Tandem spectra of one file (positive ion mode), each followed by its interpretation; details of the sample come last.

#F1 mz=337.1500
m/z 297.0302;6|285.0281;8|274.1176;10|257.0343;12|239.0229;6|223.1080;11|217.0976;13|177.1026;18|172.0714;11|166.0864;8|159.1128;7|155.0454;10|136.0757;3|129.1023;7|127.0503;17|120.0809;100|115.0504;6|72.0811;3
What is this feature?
Ion C15H21N4O5+, likely [M+H]+ of C15H20N4O5; structure open. (p = 0.95). It comes off at 59 s.
Annotated peaks: 115.0504 C4H7N2O2+; 120.0809 C8H10N+; 127.0503 C5H7N2O2+; 129.1023 C6H13N2O+; 155.0454 C6H7N2O3+ (loss of C9H14N2O2); 159.1128 C7H15N2O2+ (loss of C8H6N2O3); 166.0864 C9H12NO2+ (loss of C6H9N3O3); 172.0714 C6H10N3O3+ (loss of C9H11NO2); 177.1026 C10H13N2O+ (loss of C5H8N2O4); 217.0976 C12H13N2O2+ (loss of C3H8N2O3); 223.1080 C11H15N2O3+ (loss of C4H6N2O2); 274.1176 C14H16N3O3+ (loss of CH5NO2)

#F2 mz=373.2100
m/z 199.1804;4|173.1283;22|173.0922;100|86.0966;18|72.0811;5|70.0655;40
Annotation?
Ion C16H29N4O6+, likely [M+H]+ of C16H28N4O6; structure open. (p = 0.99). It comes off at 75 s.
Structure candidates for C16H28N4O6 [M+H]+, most likely first: CC(C)CC(NC(=O)C(N)CO)C(=O)N1CCCC1C(=O)NCC(=O)O (in silico) 6%; CC(C)CC(N)C(=O)NC(CO)C(=O)N1CCCC1C(=O)NCC(=O)O (in silico) 4%; CCC(C)C(NC(=O)C(N)CO)C(=O)N1CCCC1C(=O)NCC(=O)O (in silico) 4%; other 86%
Annotated peaks: 70.0655 C4H8N+; 72.0811 C4H10N+; 86.0966 C5H12N+; 173.0922 C7H13N2O3+; 173.1283 C8H17N2O2+; 199.1804 C11H23N2O+ (loss of C5H6N2O5)

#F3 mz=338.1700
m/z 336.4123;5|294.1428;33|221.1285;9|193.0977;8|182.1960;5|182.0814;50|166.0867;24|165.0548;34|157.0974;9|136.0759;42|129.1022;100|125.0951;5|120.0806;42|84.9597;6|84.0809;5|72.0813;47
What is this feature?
Ion C16H24N3O5+, likely [M+H]+ of C16H23N3O5; structure open. (p = 0.98). It comes off at 77 s.
Structure candidates for C16H23N3O5 [M+H]+, most likely first: Gly-Val-Tyr, CC(C)C(NC(=O)CN)C(=O)NC(Cc1ccc(O)cc1)C(=O)O 19%; Val-Gly-Tyr, CC(C)C(N)C(=O)NCC(=O)NC(Cc1ccc(O)cc1)C(=O)O 4%; other 77%
Annotated peaks: 72.0813 C4H10N+; 84.0809 C5H10N+; 120.0806 C8H10N+; 129.1022 C6H13N2O+; 136.0759 C8H10NO+; 157.0974 C7H13N2O2+ (loss of C9H11NO3); 165.0548 C9H9O3+ (loss of C7H15N3O2); 166.0867 C9H12NO2+ (loss of C7H12N2O3); 182.0814 C9H12NO3+ (loss of C7H12N2O2); 193.0977 C10H13N2O2+ (loss of C6H11NO3); 221.1285 C12H17N2O2+ (loss of C4H7NO3)

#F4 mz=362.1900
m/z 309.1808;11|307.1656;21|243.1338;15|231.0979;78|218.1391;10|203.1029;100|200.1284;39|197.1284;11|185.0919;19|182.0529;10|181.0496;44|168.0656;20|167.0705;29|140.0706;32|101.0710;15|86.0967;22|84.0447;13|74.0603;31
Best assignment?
Ion C15H28N3O7+, likely [M+H]+ of C15H27N3O7; structure open. (p = 0.95). It comes off at 84 s.
Structure candidates for C15H27N3O7 [M+H]+, most likely first: Thr-Glu-Leu, CC(C)CC(NC(=O)C(CCC(=O)O)NC(=O)C(N)C(C)O)C(=O)O 6%; Thr-Glu-Ile, CCC(C)C(NC(=O)C(CCC(=O)O)NC(=O)C(N)C(C)O)C(=O)O 5%; other 89%
Annotated peaks: 74.0603 C3H8NO+; 84.0447 C4H6NO+; 86.0967 C5H12N+; 101.0710 C4H9N2O+; 140.0706 C7H10NO2+; 167.0705 C9H11O3+ (loss of C6H17N3O4); 168.0656 C8H10NO3+ (loss of C7H18N2O4); 181.0496 C9H9O4+ (loss of C6H19N3O3); 185.0919 C8H13N2O3+ (loss of C7H15NO4); 197.1284 C10H17N2O2+ (loss of C5H11NO5); 200.1284 C10H18NO3+ (loss of C5H10N2O4); 203.1029 C8H15N2O4+ (loss of C7H13NO3); 218.1391 C10H20NO4+ (loss of C5H8N2O3); 231.0979 C9H15N2O5+ (loss of C6H13NO2); 243.1338 C11H19N2O4+ (loss of C4H9NO3)

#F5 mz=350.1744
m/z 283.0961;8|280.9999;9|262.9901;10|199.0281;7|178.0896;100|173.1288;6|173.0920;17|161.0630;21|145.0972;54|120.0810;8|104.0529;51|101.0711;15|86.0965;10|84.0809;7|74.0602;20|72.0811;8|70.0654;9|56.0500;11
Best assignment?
Ion C14H28N3O5S+, likely [M+H]+ of C14H27N3O5S; structure open. Likely class: Carboxylic acids and derivatives. (p = 0.99). It comes off at 123 s.
Structure candidates for C14H27N3O5S [M+H]+, most likely first: CCOC(=O)C(CCSC)NC(=O)C(C)NC(=O)C(N)C(C)O (in silico) 20%; other 80%
Annotated peaks: 56.0500 C3H6N+; 70.0654 C4H8N+; 72.0811 C4H10N+; 74.0602 C3H8NO+; 84.0809 C5H10N+; 86.0965 C5H12N+; 101.0711 C4H9N2O+; 104.0529 C4H10NS+; 120.0810 C8H10N+; 145.0972 C6H13N2O2+; 161.0630 C7H13O2S+ (loss of C7H15N3O3); 173.0920 C7H13N2O3+ (loss of C7H15NO2S); 173.1288 C8H17N2O2+ (loss of C6H11NO3S); 178.0896 C7H16NO2S+ (loss of C7H12N2O3)

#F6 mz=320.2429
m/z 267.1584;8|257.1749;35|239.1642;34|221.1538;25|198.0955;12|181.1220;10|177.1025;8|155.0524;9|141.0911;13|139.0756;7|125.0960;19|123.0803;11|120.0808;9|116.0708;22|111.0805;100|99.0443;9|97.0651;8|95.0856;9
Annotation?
Ion formula C16H34NO5+; adduct and structure open. (p = 0.94). It comes off at 132 s.
Annotated peaks: 95.0856 C7H11+; 97.0651 C6H9O+; 99.0443 C5H7O2+; 111.0805 C7H11O+; 139.0756 C8H11O2+ (loss of C8H23NO3); 141.0911 C8H13O2+ (loss of C8H21NO3); 221.1538 C14H21O2+ (loss of C2H13NO3); 239.1642 C14H23O3+ (loss of C2H11NO2); 257.1749 C14H25O4+ (loss of C2H9NO)

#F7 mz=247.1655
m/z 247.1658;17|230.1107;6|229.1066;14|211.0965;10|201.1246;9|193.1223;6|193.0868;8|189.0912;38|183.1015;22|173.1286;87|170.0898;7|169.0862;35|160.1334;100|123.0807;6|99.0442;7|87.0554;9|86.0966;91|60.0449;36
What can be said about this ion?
Ion C11H23N2O4+, likely [M+H]+ of C11H22N2O4; structure open. Likely class: Carboxylic acids and derivatives. (p = 1.00). It comes off at 133 s.
Annotated peaks: 60.0449 C2H6NO+ (loss of C9H17NO3); 86.0966 C5H12N+ (loss of C6H11NO4); 87.0554 C3H7N2O+ (loss of C8H16O3); 99.0442 C5H7O2+ (loss of C6H16N2O2); 160.1334 C8H18NO2+ (loss of C3H5NO2); 169.0862 C9H13O3+ (loss of C2H10N2O); 173.1286 C8H17N2O2+ (loss of C3H6O2); 183.1015 C10H15O3+ (loss of CH8N2O); 201.1246 C9H17N2O3+ (loss of C2H6O); 247.1658 precursor

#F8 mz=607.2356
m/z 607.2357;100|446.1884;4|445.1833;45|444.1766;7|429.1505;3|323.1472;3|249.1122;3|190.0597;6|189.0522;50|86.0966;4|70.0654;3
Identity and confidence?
Ion C28H40NaO13+, likely [M+Na]+ of C28H40O13; structure open. Likely class: Lignan glycosides. (p = 0.96). It comes off at 139 s.
Structure candidates for C28H40O13 [M+Na]+, most likely first: COc1cc(CC(CO)C(CO)Cc2cc(OC)c(OC3OC(CO)C(O)C(O)C3O)c(OC)c2)cc(OC)c1O 45%; COCC(Cc1cc(OC)c(O)c(OC)c1)C(COC1OC(CO)C(O)C(O)C1O)Cc1cc(O)c(O)c(OC)c1 4%; COc1cc(CC(CO)C(COC2OC(CO)C(O)C(O)C2O)Cc2cc(OC)c(O)c(OC)c2)cc(OC)c1O 3%; other 48%
Annotated peaks: 189.0522 C9H10NaO3+; 190.0597 C9H11NaO3+•; 249.1122 C14H17O4+; 323.1472 C15H24NaO6+; 429.1505 C21H26NaO8+ (loss of C7H14O5); 444.1766 C22H29NaO8+•; 445.1833 C22H30NaO8+ (loss of C6H10O5); 607.2357 precursor

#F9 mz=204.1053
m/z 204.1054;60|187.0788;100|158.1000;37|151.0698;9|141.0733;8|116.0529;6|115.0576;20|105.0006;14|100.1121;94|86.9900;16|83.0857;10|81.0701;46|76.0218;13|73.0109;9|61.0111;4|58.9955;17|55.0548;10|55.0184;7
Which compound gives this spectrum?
Ion C9H18NO2S+, likely [M+H]+ of C9H17NO2S; structure open. Likely class: Carboxylic acids and derivatives. (p = 0.99). It comes off at 145 s.
Structure candidates for C9H17NO2S [M+H]+, most likely first: 2-pentyl-1,3-thiazolidine-4-carboxylic acid, CCCCCC1NC(C(=O)O)CS1 27%; 2-pentan-2-yl-1,3-thiazolidine-4-carboxylic acid, CCCC(C)C1NC(C(=O)O)CS1 12%; CC(C)CCC1NC(C(=O)O)CS1 (in silico) 4%; CCC(C)CC1NC(C(=O)O)CS1 (in silico) 3%; other 54%
Annotated peaks: 55.0184 C3H3O+ (loss of C6H15NOS); 55.0548 C4H7+ (loss of C5H11NO2S); 58.9955 C2H3S+ (loss of C7H15NO2); 61.0111 C2H5S+ (loss of C7H13NO2); 73.0109 C3H5S+ (loss of C6H13NO2); 76.0218 C2H6NS+ (loss of C7H12O2); 81.0701 C6H9+ (loss of C3H9NO2S); 83.0857 C6H11+ (loss of C3H7NO2S); 86.9900 C3H3OS+ (loss of C6H15NO); 100.1121 C6H14N+ (loss of C3H4O2S); 105.0006 C3H5O2S+ (loss of C6H13N); 115.0576 C6H11S+ (loss of C3H7NO2); 116.0529 C5H10NS+ (loss of C4H8O2); 141.0733 C8H13S+ (loss of CH5NO2); 158.1000 C8H16NS+ (loss of CH2O2); 187.0788 C9H15O2S+ (loss of NH3); 204.1054 precursor

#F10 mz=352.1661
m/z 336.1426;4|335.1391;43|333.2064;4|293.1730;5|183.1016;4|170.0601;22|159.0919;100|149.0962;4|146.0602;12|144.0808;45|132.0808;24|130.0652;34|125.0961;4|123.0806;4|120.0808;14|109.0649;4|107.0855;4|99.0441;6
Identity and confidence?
Tentative: Trp-Phe (C20H21N3O3, [M+H]+), NC(Cc1c[nH]c2ccccc12)C(=O)NC(Cc1ccccc1)C(=O)O, or a close isomer. Compound class: Carboxylic acids and derivatives. It comes off at 164 s.
Annotated peaks: 120.0808 C8H10N+; 130.0652 C9H8N+; 132.0808 C9H10N+; 144.0808 C10H10N+; 146.0602 C9H8NO+; 159.0919 C10H11N2+ (loss of C10H11NO3); 170.0601 C11H8NO+ (loss of C9H14N2O2); 335.1391 C20H19N2O3+ (loss of NH3)

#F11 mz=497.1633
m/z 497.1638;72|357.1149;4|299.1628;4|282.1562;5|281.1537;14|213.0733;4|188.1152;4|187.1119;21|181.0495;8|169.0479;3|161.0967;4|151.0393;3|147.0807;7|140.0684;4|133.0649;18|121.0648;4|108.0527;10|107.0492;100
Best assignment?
Ion C21H30NaO12+, likely [M+Na]+ of C21H30O12; structure open. (p = 0.97). It comes off at 166 s.
Annotated peaks: 107.0492 C7H7O+; 121.0648 C8H9O+; 133.0649 C9H9O+; 147.0807 C10H11O+; 181.0495 C9H9O4+; 187.1119 C13H15O+; 213.0733 C8H14NaO5+; 281.1537 C19H21O2+; 357.1149 C14H22NaO9+ (loss of C7H8O3); 497.1638 precursor

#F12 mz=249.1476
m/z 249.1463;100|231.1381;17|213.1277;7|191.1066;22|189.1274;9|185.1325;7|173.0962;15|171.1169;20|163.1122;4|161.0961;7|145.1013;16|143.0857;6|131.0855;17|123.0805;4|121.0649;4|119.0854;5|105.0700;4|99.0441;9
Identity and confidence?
Unassigned. It comes off at 178 s.

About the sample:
Source: Homo sapiens
Instrument: Q Exactive
Sample: method: C18 positive ESI, Q Exactive; material: vagina; extract: ethanol-water (9:1); clinical group: healthy
Study: Amerindians UrbanizationGradient
